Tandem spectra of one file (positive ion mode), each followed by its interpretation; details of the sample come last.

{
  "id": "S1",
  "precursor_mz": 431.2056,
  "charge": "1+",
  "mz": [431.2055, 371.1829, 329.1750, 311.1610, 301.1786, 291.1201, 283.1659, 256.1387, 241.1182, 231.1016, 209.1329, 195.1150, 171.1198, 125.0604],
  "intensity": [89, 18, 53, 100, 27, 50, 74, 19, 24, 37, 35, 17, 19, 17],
  "ann": ["C24H31O7+ (precursor)", "C22H27O5+ loss of C2H4O2", "C20H25O4+", "C20H23O3+", "C19H25O3+", "C16H19O5+", "C19H23O2+", "", "", "C14H15O3+", "C16H17+", "C15H15+", "", "C7H9O2+"]
}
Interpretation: The ion is C24H31O7+. Retention 4.5 min.

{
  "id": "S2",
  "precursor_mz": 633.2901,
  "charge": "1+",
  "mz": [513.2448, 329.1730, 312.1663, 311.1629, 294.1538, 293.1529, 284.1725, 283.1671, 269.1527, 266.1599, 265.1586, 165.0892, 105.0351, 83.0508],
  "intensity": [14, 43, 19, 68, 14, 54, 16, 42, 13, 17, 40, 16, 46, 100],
  "ann": ["C29H37O8+", "C20H25O4+", "", "C20H23O3+", "", "C20H21O2+", "", "C19H23O2+", "C18H21O2+", "", "C19H21O+", "C10H13O2+", "C7H5O+", "C5H7O+"]
}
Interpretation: The ion is C33H45O12+. This ion alone may not settle the call. Retention 4.6 min.

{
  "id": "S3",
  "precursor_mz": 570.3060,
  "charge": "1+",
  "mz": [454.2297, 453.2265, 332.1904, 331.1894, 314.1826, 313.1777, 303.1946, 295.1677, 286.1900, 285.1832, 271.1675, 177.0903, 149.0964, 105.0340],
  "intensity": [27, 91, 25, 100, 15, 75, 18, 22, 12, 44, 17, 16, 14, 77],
  "ann": ["", "C27H33O6+", "", "C20H27O4+", "", "C20H25O3+", "C19H27O3+", "C20H23O2+", "", "C19H25O2+", "C18H23O2+", "C11H13O2+", "C10H13O+", "C7H5O+"]
}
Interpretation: C32H44NO8+; most likely C32H40O8 as [M+NH4]+. No structure assigned. Retention 4.8 min.

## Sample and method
Species: Euphorbia segetalis
Mass spectrometer: Maxis II q-TOF
Preparation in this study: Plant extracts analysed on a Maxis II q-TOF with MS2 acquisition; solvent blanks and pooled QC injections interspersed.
Material: stem
Data set: Various plant parts
